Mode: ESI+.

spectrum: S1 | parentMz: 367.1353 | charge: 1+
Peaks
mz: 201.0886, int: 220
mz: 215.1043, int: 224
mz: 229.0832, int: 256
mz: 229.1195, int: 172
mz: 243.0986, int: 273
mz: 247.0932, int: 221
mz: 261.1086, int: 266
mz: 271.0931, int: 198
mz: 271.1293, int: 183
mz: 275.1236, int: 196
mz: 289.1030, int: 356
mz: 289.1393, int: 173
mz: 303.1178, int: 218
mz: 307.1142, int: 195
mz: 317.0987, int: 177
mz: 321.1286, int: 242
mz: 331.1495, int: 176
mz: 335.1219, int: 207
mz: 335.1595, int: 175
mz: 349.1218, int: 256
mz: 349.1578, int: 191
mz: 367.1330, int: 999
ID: Tentative composition C18H23O8+. Eluted at 4.4 min.
Peaks:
  201.0886: C13H13O2+
  215.1043: C14H15O2+
  229.0832: C14H13O3+
  229.1195: C15H17O2+
  243.0986: C15H15O3+
  247.0932: C14H15O4+
  261.1086: C15H17O4+
  271.0931: C16H15O4+ loss of C2H8O4
  271.1293: C17H19O3+ loss of CH4O5
  275.1236: C16H19O4+ loss of C2H4O4
  289.1030: C16H17O5+ loss of C2H6O3
  289.1393: C17H21O4+ loss of CH2O4
  307.1142: C16H19O6+ loss of C2H4O2
  317.0987: C17H17O6+ loss of CH6O2
  321.1286: C17H21O6+ loss of CH2O2
  367.1330: precursor

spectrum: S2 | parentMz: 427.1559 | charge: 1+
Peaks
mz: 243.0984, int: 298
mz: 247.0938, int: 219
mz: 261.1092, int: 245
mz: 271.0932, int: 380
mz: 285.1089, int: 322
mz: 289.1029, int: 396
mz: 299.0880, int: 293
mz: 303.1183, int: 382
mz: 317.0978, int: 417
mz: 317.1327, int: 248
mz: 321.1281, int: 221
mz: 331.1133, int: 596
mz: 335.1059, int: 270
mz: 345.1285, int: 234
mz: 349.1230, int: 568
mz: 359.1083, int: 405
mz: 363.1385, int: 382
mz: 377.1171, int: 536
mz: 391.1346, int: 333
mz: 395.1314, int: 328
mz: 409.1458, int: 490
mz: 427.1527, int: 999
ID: C20H27O10+; most likely C20H26O10 as [M+H]+. No structure assigned. Eluted at 4.3 min.
Peaks:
  243.0984: C15H15O3+
  247.0938: C14H15O4+
  261.1092: C15H17O4+
  285.1089: C17H17O4+
  289.1029: C16H17O5+
  299.0880: C17H15O5+
  303.1183: C17H19O5+
  317.0978: C17H17O6+
  331.1133: C18H19O6+ loss of C2H8O4
  345.1285: C19H21O6+ loss of CH6O4
  349.1230: C18H21O7+ loss of C2H6O3
  359.1083: C19H19O7+ loss of CH8O3
  363.1385: C19H23O7+ loss of CH2O2 + H2O
  391.1346: C20H23O8+ loss of 2 H2O
  409.1458: C20H25O9+ loss of H2O
  427.1527: precursor

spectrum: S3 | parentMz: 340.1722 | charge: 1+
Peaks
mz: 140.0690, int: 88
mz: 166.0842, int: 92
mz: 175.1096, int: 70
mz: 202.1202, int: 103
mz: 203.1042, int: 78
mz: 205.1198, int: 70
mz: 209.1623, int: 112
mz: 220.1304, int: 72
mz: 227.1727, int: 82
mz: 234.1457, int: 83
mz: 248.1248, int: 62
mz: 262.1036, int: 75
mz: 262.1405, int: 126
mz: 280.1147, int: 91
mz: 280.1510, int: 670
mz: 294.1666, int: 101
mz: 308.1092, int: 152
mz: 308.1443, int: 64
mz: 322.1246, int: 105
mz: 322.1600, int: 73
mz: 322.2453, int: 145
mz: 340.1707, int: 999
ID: The ion is C17H26NO6+. Eluted at 3.7 min.
Peaks:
  140.0690: C7H10NO2+
  166.0842: C9H12NO2+
  175.1096: C12H15O+
  202.1202: C13H16NO+
  203.1042: C13H15O2+
  205.1198: C13H17O2+
  220.1304: C13H18NO2+
  234.1457: C14H20NO2+
  248.1248: C14H18NO3+ loss of C3H8O3
  262.1036: C14H16NO4+ loss of C3H10O2
  262.1405: C15H20NO3+ loss of C2H6O3
  280.1147: C14H18NO5+ loss of C3H8O
  280.1510: C15H22NO4+ loss of C2H4O2
  294.1666: C16H24NO4+ loss of CH2O2
  340.1707: precursor

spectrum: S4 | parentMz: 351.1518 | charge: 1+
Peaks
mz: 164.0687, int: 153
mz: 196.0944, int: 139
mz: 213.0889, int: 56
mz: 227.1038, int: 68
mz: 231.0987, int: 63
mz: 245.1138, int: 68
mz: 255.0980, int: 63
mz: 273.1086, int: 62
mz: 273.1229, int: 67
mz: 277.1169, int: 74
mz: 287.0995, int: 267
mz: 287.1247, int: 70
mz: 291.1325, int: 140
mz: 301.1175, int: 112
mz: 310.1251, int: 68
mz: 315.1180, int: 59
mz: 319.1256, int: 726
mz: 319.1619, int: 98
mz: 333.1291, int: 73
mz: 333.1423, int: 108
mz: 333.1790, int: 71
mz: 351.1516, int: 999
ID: The ion is C17H23N2O6+. Eluted at 3.6 min.
Peaks:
  164.0687: C9H10NO2+
  196.0944: C10H14NO3+
  213.0889: C14H13O2+
  227.1038: C15H15O2+
  231.0987: C14H15O3+
  245.1138: C15H17O3+
  255.0980: C16H15O3+ loss of CH8N2O3
  273.1086: C16H17O4+ loss of CH6N2O2
  287.0995: C15H15N2O4+ loss of C2H8O2
  310.1251: C15H20NO6+ loss of C2H3N
  319.1256: C16H19N2O5+ loss of CH4O
  351.1516: precursor

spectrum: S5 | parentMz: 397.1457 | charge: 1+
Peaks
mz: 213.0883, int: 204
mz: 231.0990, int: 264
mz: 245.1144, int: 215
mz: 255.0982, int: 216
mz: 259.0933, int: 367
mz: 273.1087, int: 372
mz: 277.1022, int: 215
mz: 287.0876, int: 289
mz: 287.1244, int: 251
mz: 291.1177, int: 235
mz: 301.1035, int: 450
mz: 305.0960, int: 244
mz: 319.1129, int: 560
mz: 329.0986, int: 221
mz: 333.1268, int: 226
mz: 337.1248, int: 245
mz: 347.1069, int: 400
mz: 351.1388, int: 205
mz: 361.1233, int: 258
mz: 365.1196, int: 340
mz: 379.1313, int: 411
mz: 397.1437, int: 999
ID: C19H25O9+; most likely C19H24O9 as [M+H]+. No structure assigned. Eluted at 4.3 min.
Peaks:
  213.0883: C14H13O2+
  231.0990: C14H15O3+
  245.1144: C15H17O3+
  255.0982: C16H15O3+
  259.0933: C15H15O4+
  273.1087: C16H17O4+
  287.0876: C16H15O5+
  287.1244: C17H19O4+
  301.1035: C17H17O5+ loss of C2H8O4
  319.1129: C17H19O6+ loss of C2H6O3
  329.0986: C18H17O6+ loss of CH8O3
  337.1248: C17H21O7+ loss of C2H4O2
  351.1388: C18H23O7+ loss of CH2O2
  361.1233: C19H21O7+ loss of 2 H2O
  365.1196: C18H21O8+ loss of CH4O
  397.1437: precursor

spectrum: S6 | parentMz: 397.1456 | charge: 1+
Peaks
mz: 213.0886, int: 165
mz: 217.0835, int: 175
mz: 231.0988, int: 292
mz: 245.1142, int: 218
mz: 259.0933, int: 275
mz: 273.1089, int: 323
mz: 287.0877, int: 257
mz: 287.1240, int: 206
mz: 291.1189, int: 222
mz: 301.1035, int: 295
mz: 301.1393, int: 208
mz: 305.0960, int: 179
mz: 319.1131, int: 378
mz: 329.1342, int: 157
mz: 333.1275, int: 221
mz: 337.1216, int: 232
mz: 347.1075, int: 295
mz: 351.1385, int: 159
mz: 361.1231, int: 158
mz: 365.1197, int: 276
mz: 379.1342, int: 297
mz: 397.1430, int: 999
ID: C19H25O9+; most likely C19H24O9 as [M+H]+. No structure assigned. Eluted at 4.6 min.
Peaks:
  213.0886: C14H13O2+
  217.0835: C13H13O3+
  231.0988: C14H15O3+
  245.1142: C15H17O3+
  259.0933: C15H15O4+
  273.1089: C16H17O4+
  287.0877: C16H15O5+
  287.1240: C17H19O4+
  291.1189: C16H19O5+
  301.1035: C17H17O5+ loss of C2H8O4
  301.1393: C18H21O4+ loss of CH4O5
  319.1131: C17H19O6+ loss of C2H6O3
  347.1075: C18H19O7+ loss of CH6O2
  361.1231: C19H21O7+ loss of 2 H2O
  365.1197: C18H21O8+ loss of CH4O
  379.1342: C19H23O8+ loss of H2O
  397.1430: precursor

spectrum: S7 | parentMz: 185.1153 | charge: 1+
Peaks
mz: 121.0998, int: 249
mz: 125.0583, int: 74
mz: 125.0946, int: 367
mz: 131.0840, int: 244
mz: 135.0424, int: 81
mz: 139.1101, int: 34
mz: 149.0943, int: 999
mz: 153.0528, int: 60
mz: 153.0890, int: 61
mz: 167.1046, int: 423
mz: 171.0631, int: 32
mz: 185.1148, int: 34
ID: The ion is C10H17O3+. Eluted at 4.1 min.
Peaks:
  121.0998: C9H13+ loss of CH2O2 + H2O
  125.0583: C7H9O2+ loss of C3H8O
  125.0946: C8H13O+ loss of C2H4O2
  131.0840: C10H11+ loss of 3 H2O
  149.0943: C10H13O+ loss of 2 H2O
  153.0890: C9H13O2+ loss of CH4O
  167.1046: C10H15O2+ loss of H2O
  185.1148: precursor

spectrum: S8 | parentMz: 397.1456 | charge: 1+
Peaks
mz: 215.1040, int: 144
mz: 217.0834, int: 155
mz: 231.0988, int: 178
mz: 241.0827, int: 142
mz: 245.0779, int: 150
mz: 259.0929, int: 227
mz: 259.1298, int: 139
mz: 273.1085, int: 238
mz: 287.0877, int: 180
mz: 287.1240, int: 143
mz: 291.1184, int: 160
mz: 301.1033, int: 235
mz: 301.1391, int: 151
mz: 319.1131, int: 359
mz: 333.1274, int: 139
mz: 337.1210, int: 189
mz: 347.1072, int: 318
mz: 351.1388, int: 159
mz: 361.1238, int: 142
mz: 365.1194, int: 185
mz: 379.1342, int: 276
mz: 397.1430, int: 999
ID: C19H25O9+; most likely C19H24O9 as [M+H]+. No structure assigned. Eluted at 4.5 min.
Peaks:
  215.1040: C14H15O2+
  217.0834: C13H13O3+
  231.0988: C14H15O3+
  245.0779: C14H13O4+
  259.0929: C15H15O4+
  259.1298: C16H19O3+
  273.1085: C16H17O4+
  287.0877: C16H15O5+
  287.1240: C17H19O4+
  291.1184: C16H19O5+
  301.1033: C17H17O5+ loss of C2H8O4
  301.1391: C18H21O4+ loss of CH4O5
  319.1131: C17H19O6+ loss of C2H6O3
  351.1388: C18H23O7+ loss of CH2O2
  361.1238: C19H21O7+ loss of 2 H2O
  365.1194: C18H21O8+ loss of CH4O
  379.1342: C19H23O8+ loss of H2O
  397.1430: precursor

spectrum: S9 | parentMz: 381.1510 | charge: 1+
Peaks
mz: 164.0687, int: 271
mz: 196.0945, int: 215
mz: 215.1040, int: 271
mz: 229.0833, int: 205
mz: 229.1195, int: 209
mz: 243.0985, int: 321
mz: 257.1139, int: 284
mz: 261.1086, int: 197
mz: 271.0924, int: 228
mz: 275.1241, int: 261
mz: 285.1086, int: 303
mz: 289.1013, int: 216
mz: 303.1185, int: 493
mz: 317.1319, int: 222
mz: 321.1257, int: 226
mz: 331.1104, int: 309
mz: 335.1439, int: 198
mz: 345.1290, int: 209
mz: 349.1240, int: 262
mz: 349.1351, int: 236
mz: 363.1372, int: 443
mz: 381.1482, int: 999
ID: C19H25O8+; most likely C19H24O8 as [M+H]+. No structure assigned. Eluted at 4.6 min.
Peaks:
  215.1040: C14H15O2+
  229.0833: C14H13O3+
  229.1195: C15H17O2+
  243.0985: C15H15O3+
  257.1139: C16H17O3+
  261.1086: C15H17O4+
  271.0924: C16H15O4+
  275.1241: C16H19O4+
  285.1086: C17H17O4+ loss of C2H8O4
  303.1185: C17H19O5+ loss of C2H6O3
  335.1439: C18H23O6+ loss of CH2O2
  345.1290: C19H21O6+ loss of 2 H2O
  349.1240: C18H21O7+ loss of CH4O
  381.1482: precursor

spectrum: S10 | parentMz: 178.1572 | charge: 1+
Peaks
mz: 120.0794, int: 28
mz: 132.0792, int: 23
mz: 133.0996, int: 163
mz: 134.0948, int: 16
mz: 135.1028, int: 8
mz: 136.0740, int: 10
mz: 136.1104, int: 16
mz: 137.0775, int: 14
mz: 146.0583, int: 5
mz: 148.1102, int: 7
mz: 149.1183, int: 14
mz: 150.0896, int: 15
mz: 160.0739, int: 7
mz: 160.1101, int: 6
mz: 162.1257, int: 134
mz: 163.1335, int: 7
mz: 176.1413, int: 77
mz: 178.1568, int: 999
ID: C12H20N+; most likely C12H19N as [M+H]+. No structure assigned. Likely class: Benzene and substituted derivatives. Eluted at 4.1 min.
Peaks:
  120.0794: C8H10N+ loss of C4H10
  133.0996: C10H13+ loss of C2H7N
  134.0948: C9H12N+ loss of C3H8
  136.1104: C9H14N+ loss of C3H6
  148.1102: C10H14N+ loss of C2H6
  162.1257: C11H16N+ loss of CH4
  178.1568: precursor
Ranked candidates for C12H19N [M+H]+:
  2,6-Diisopropylaniline, CC(C)c1cccc(C(C)C)c1N: 30%
  something else: 70%

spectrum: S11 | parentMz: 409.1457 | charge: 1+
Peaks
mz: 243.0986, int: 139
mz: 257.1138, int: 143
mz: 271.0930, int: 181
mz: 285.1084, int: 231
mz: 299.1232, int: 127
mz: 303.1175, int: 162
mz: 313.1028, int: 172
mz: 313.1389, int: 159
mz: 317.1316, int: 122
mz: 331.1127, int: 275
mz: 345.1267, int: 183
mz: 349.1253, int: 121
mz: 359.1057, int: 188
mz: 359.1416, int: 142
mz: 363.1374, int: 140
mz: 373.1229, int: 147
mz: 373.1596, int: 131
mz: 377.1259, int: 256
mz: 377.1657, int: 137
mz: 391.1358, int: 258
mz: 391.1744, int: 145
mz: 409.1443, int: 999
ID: C20H25O9+; most likely C20H24O9 as [M+H]+. No structure assigned. Eluted at 4.3 min.
Peaks:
  243.0986: C15H15O3+
  257.1138: C16H17O3+
  271.0930: C16H15O4+
  285.1084: C17H17O4+
  313.1028: C18H17O5+ loss of C2H8O4
  313.1389: C19H21O4+ loss of CH4O5
  331.1127: C18H19O6+ loss of C2H6O3
  373.1229: C20H21O7+ loss of 2 H2O
  409.1443: precursor

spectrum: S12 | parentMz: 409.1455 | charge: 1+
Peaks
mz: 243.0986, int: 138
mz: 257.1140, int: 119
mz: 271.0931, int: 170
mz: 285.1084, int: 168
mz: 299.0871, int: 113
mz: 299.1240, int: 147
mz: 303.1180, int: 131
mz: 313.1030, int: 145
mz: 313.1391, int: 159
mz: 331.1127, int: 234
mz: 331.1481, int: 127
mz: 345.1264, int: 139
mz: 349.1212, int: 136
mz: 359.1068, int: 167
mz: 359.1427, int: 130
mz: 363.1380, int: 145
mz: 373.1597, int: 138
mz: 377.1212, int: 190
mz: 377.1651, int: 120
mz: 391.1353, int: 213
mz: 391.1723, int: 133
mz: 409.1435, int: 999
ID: The ion is C20H25O9+. Eluted at 4.5 min.
Peaks:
  243.0986: C15H15O3+
  257.1140: C16H17O3+
  271.0931: C16H15O4+
  285.1084: C17H17O4+
  299.0871: C17H15O5+
  299.1240: C18H19O4+
  313.1030: C18H17O5+ loss of C2H8O4
  313.1391: C19H21O4+ loss of CH4O5
  331.1127: C18H19O6+ loss of C2H6O3
  391.1353: C20H23O8+ loss of H2O
  409.1435: precursor

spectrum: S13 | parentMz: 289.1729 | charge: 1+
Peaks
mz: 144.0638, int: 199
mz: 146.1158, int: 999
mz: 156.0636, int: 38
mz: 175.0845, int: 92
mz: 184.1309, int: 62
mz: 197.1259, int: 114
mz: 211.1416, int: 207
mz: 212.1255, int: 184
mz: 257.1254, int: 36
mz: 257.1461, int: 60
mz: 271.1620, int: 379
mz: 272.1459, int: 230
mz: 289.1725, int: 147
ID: C13H25N2O5+; most likely C13H24N2O5 as [M+H]+. No structure assigned. Likely class: Carboxylic acids and derivatives. Eluted at 3.7 min.
Peaks:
  144.0638: C6H10NO3+
  146.1158: C7H16NO2+
  175.0845: C10H11N2O+
  184.1309: C10H18NO2+
  197.1259: C10H17N2O2+ loss of C3H8O3
  211.1416: C11H19N2O2+ loss of C2H6O3
  212.1255: C11H18NO3+ loss of C2H7NO2
  257.1461: C12H21N2O4+ loss of CH4O
  271.1620: C13H23N2O4+ loss of H2O
  272.1459: C13H22NO5+ loss of NH3
  289.1725: precursor
Ranked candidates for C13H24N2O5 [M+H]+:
  COC(=O)C(N)CCC(=O)NC(CC(C)C)C(=O)OC (in silico): 12%
  something else: 88%

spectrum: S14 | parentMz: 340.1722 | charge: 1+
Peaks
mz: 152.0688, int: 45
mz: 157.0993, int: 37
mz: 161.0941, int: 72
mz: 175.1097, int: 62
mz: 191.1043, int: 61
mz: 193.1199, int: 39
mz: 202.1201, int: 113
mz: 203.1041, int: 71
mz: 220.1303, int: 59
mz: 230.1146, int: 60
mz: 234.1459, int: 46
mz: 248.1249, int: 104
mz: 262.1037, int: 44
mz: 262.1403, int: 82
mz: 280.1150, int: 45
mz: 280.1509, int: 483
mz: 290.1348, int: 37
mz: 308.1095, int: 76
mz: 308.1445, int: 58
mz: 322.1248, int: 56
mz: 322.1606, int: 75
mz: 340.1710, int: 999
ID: C17H26NO6+; most likely C17H25NO6 as [M+H]+. No structure assigned. Eluted at 3.8 min.
Peaks:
  152.0688: C8H10NO2+
  157.0993: C12H13+
  161.0941: C11H13O+
  175.1097: C12H15O+
  191.1043: C12H15O2+
  193.1199: C12H17O2+
  202.1201: C13H16NO+
  203.1041: C13H15O2+
  220.1303: C13H18NO2+
  230.1146: C14H16NO2+
  234.1459: C14H20NO2+
  248.1249: C14H18NO3+ loss of C3H8O3
  262.1037: C14H16NO4+ loss of C3H10O2
  262.1403: C15H20NO3+ loss of C2H6O3
  280.1150: C14H18NO5+ loss of C3H8O
  280.1509: C15H22NO4+ loss of C2H4O2
  290.1348: C16H20NO4+ loss of CH6O2
  322.1606: C17H24NO5+ loss of H2O
  340.1710: precursor

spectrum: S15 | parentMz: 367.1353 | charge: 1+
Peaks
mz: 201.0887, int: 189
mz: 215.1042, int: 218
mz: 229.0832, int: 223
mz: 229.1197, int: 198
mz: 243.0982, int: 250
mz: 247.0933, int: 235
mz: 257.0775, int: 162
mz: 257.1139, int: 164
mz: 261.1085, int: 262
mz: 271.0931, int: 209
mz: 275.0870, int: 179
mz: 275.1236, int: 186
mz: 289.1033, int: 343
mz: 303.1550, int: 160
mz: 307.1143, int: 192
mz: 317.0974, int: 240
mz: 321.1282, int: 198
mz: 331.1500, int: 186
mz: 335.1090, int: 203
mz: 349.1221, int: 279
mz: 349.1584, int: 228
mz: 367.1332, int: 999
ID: C18H23O8+; most likely C18H22O8 as [M+H]+. No structure assigned. Eluted at 4.5 min.
Peaks:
  201.0887: C13H13O2+
  215.1042: C14H15O2+
  229.0832: C14H13O3+
  229.1197: C15H17O2+
  243.0982: C15H15O3+
  247.0933: C14H15O4+
  257.0775: C15H13O4+
  257.1139: C16H17O3+
  261.1085: C15H17O4+
  271.0931: C16H15O4+ loss of C2H8O4
  275.1236: C16H19O4+ loss of C2H4O4
  289.1033: C16H17O5+ loss of C2H6O3
  307.1143: C16H19O6+ loss of C2H4O2
  317.0974: C17H17O6+ loss of CH6O2
  335.1090: C17H19O7+ loss of CH4O
  367.1332: precursor

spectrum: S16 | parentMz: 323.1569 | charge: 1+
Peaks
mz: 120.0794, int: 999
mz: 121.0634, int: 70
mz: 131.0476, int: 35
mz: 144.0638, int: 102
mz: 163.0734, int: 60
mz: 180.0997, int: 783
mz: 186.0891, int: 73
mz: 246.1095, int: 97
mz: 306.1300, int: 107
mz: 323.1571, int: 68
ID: C16H23N2O5+; most likely C16H22N2O5 as [M+H]+. No structure assigned. Likely class: Carboxylic acids and derivatives. Eluted at 3.8 min.
Peaks:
  120.0794: C8H10N+
  121.0634: C8H9O+
  144.0638: C6H10NO3+
  163.0734: C10H11O2+
  180.0997: C10H14NO2+
  186.0891: C12H12NO+
  246.1095: C14H16NO3+ loss of C2H7NO2
  306.1300: C16H20NO5+ loss of NH3
  323.1571: precursor
Ranked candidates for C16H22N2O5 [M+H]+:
  COC(=O)C(N)CCC(=O)NC(Cc1ccccc1)C(=O)OC (in silico): 19%
  something else: 81%

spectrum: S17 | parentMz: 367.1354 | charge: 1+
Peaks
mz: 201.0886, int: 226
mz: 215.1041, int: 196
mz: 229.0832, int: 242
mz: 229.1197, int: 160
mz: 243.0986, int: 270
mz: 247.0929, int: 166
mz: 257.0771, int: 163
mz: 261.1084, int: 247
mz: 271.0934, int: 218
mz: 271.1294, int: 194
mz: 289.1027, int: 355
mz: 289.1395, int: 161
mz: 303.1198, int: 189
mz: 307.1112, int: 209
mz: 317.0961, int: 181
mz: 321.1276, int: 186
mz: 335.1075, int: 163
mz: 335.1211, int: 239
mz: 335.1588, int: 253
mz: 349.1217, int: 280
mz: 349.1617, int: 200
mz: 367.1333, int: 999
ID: The ion is C18H23O8+. Eluted at 4.3 min.
Peaks:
  201.0886: C13H13O2+
  215.1041: C14H15O2+
  229.0832: C14H13O3+
  229.1197: C15H17O2+
  243.0986: C15H15O3+
  247.0929: C14H15O4+
  257.0771: C15H13O4+
  261.1084: C15H17O4+
  271.0934: C16H15O4+ loss of C2H8O4
  271.1294: C17H19O3+ loss of CH4O5
  289.1027: C16H17O5+ loss of C2H6O3
  289.1395: C17H21O4+ loss of CH2O4
  303.1198: C17H19O5+ loss of CH2O2 + H2O
  367.1333: precursor

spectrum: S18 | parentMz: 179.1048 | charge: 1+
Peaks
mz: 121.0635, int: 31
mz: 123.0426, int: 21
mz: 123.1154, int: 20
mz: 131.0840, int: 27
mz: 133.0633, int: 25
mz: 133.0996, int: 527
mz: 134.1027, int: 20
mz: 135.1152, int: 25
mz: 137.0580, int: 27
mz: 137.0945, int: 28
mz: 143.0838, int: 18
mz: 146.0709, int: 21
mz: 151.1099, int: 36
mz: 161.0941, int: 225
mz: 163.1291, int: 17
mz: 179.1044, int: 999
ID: The ion is C11H15O2+. Eluted at 4.2 min.
Peaks:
  121.0635: C8H9O+ loss of C3H6O
  123.0426: C7H7O2+ loss of C4H8
  131.0840: C10H11+ loss of CH4O2
  133.0633: C9H9O+ loss of C2H6O
  133.0996: C10H13+ loss of CH2O2
  135.1152: C10H15+ loss of CO2
  137.0580: C8H9O2+ loss of C3H6
  137.0945: C9H13O+ loss of C2H2O
  151.1099: C10H15O+ loss of CO
  161.0941: C11H13O+ loss of H2O
  179.1044: precursor

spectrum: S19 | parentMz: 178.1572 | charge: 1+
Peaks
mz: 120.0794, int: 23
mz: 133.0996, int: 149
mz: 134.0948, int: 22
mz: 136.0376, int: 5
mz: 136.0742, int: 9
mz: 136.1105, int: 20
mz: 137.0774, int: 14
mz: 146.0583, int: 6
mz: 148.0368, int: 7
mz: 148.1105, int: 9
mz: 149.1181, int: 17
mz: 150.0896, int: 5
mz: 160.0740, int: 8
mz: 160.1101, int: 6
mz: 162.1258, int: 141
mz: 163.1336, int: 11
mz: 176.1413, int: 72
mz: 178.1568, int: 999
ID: C12H20N+; most likely C12H19N as [M+H]+. No structure assigned. Likely class: Benzene and substituted derivatives. Eluted at 3.6 min.
Peaks:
  120.0794: C8H10N+ loss of C4H10
  133.0996: C10H13+ loss of C2H7N
  134.0948: C9H12N+ loss of C3H8
  136.1105: C9H14N+ loss of C3H6
  148.1105: C10H14N+ loss of C2H6
  149.1181: C10H15N+•
  162.1258: C11H16N+ loss of CH4
  178.1568: precursor
Ranked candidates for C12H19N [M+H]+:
  2,6-Diisopropylaniline, CC(C)c1cccc(C(C)C)c1N: 31%
  something else: 69%

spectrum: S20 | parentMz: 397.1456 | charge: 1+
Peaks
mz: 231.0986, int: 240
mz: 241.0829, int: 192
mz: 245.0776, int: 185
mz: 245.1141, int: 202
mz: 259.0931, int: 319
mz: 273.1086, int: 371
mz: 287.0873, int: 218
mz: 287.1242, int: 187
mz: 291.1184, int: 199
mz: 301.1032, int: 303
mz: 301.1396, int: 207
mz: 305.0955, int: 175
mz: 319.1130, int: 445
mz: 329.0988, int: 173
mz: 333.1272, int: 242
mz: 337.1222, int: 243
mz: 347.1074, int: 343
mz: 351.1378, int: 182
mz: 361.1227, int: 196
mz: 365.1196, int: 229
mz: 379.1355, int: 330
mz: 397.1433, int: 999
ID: C19H25O9+; most likely C19H24O9 as [M+H]+. No structure assigned. Eluted at 4.4 min.
Peaks:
  231.0986: C14H15O3+
  245.0776: C14H13O4+
  245.1141: C15H17O3+
  259.0931: C15H15O4+
  273.1086: C16H17O4+
  287.0873: C16H15O5+
  287.1242: C17H19O4+
  291.1184: C16H19O5+
  301.1032: C17H17O5+ loss of C2H8O4
  301.1396: C18H21O4+ loss of CH4O5
  319.1130: C17H19O6+ loss of C2H6O3
  329.0988: C18H17O6+ loss of CH8O3
  347.1074: C18H19O7+ loss of CH6O2
  365.1196: C18H21O8+ loss of CH4O
  379.1355: C19H23O8+ loss of H2O
  397.1433: precursor

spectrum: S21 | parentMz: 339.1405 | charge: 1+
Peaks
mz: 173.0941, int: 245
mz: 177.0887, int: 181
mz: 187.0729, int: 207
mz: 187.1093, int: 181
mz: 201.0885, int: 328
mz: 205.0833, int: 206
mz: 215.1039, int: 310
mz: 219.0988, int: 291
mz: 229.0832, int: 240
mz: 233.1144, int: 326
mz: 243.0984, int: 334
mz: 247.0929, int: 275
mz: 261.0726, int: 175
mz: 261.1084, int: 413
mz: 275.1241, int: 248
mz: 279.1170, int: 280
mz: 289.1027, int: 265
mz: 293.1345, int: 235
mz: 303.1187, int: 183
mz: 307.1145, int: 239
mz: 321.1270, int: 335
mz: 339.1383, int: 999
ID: C17H23O7+; most likely C17H22O7 as [M+H]+. No structure assigned. Eluted at 4.5 min.
Peaks:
  173.0941: C12H13O+
  177.0887: C11H13O2+
  187.0729: C12H11O2+
  187.1093: C13H15O+
  201.0885: C13H13O2+
  205.0833: C12H13O3+
  215.1039: C14H15O2+
  219.0988: C13H15O3+
  229.0832: C14H13O3+
  233.1144: C14H17O3+
  243.0984: C15H15O3+ loss of C2H8O4
  247.0929: C14H15O4+ loss of C3H8O3
  261.0726: C14H13O5+ loss of C3H10O2
  261.1084: C15H17O4+ loss of C2H6O3
  275.1241: C16H19O4+ loss of CH2O2 + H2O
  289.1027: C16H17O5+ loss of CH6O2
  293.1345: C16H21O5+ loss of CH2O2
  303.1187: C17H19O5+ loss of 2 H2O
  307.1145: C16H19O6+ loss of CH4O
  339.1383: precursor

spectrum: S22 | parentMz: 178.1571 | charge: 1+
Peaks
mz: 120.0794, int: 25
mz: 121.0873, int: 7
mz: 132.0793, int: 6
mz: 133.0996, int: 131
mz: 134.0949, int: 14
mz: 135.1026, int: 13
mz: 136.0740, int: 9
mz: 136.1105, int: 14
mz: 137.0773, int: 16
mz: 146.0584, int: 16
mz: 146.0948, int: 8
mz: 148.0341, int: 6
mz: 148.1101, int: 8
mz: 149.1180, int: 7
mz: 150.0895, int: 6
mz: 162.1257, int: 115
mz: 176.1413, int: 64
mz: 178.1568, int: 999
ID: C12H20N+; most likely C12H19N as [M+H]+. No structure assigned. Likely class: Benzene and substituted derivatives. Eluted at 4.5 min.
Peaks:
  120.0794: C8H10N+ loss of C4H10
  133.0996: C10H13+ loss of C2H7N
  134.0949: C9H12N+ loss of C3H8
  136.1105: C9H14N+ loss of C3H6
  148.1101: C10H14N+ loss of C2H6
  162.1257: C11H16N+ loss of CH4
  178.1568: precursor
Ranked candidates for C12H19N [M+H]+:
  2,6-Diisopropylaniline, CC(C)c1cccc(C(C)C)c1N: 30%
  something else: 70%

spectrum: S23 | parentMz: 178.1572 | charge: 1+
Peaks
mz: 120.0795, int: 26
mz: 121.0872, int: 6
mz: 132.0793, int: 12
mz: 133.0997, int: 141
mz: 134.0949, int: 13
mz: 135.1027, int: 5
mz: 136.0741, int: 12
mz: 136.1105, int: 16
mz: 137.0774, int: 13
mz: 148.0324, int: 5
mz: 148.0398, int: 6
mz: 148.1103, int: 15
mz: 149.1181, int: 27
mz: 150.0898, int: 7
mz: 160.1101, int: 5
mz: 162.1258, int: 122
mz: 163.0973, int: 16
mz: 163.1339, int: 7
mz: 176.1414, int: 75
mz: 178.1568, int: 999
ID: C12H20N+; most likely C12H19N as [M+H]+. No structure assigned. Likely class: Benzene and substituted derivatives. Eluted at 4.0 min.
Peaks:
  120.0795: C8H10N+ loss of C4H10
  133.0997: C10H13+ loss of C2H7N
  134.0949: C9H12N+ loss of C3H8
  136.1105: C9H14N+ loss of C3H6
  148.1103: C10H14N+ loss of C2H6
  149.1181: C10H15N+•
  162.1258: C11H16N+ loss of CH4
  178.1568: precursor
Ranked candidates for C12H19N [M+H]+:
  2,6-Diisopropylaniline, CC(C)c1cccc(C(C)C)c1N: 30%
  something else: 70%

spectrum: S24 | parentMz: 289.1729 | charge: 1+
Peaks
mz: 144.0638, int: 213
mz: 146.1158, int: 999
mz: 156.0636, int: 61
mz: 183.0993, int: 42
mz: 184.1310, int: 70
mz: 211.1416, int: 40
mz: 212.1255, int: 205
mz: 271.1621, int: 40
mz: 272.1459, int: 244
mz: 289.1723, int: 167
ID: C13H25N2O5+; most likely C13H24N2O5 as [M+H]+. No structure assigned. Likely class: Carboxylic acids and derivatives. Eluted at 3.6 min.
Peaks:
  144.0638: C6H10NO3+
  146.1158: C7H16NO2+
  156.0636: C7H10NO3+
  183.0993: C10H15O3+
  184.1310: C10H18NO2+
  211.1416: C11H19N2O2+ loss of C2H6O3
  212.1255: C11H18NO3+ loss of C2H7NO2
  272.1459: C13H22NO5+ loss of NH3
  289.1723: precursor
Ranked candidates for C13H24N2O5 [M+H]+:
  COC(=O)C(N)CCC(=O)NC(CC(C)C)C(=O)OC (in silico): 12%
  something else: 88%

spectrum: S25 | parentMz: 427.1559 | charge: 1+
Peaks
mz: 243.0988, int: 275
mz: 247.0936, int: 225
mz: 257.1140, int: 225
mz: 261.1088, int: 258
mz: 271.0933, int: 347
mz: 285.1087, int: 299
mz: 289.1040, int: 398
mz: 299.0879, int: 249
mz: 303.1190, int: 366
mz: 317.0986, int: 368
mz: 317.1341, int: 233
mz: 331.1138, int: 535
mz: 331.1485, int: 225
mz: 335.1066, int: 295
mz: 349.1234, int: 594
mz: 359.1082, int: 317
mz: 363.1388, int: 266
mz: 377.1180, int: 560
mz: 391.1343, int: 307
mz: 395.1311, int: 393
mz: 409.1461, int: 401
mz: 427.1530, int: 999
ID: The ion is C20H27O10+. Eluted at 4.5 min.
Peaks:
  243.0988: C15H15O3+
  247.0936: C14H15O4+
  257.1140: C16H17O3+
  261.1088: C15H17O4+
  285.1087: C17H17O4+
  289.1040: C16H17O5+
  299.0879: C17H15O5+
  303.1190: C17H19O5+
  317.0986: C17H17O6+
  317.1341: C18H21O5+
  331.1138: C18H19O6+ loss of C2H8O4
  349.1234: C18H21O7+ loss of C2H6O3
  359.1082: C19H19O7+ loss of CH8O3
  363.1388: C19H23O7+ loss of CH2O2 + H2O
  377.1180: C19H21O8+ loss of CH6O2
  391.1343: C20H23O8+ loss of 2 H2O
  427.1530: precursor

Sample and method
Mass spectrometer: Orbitrap Fusion
Preparation in this study: Positive mode LC-MS/MS on an Orbitrap Fusion; MS2 acquisition.
Method: positive mode, MS2, Orbitrap Fusion
Title: DOM Interlab-LCMS 2021 - lab20
MassIVE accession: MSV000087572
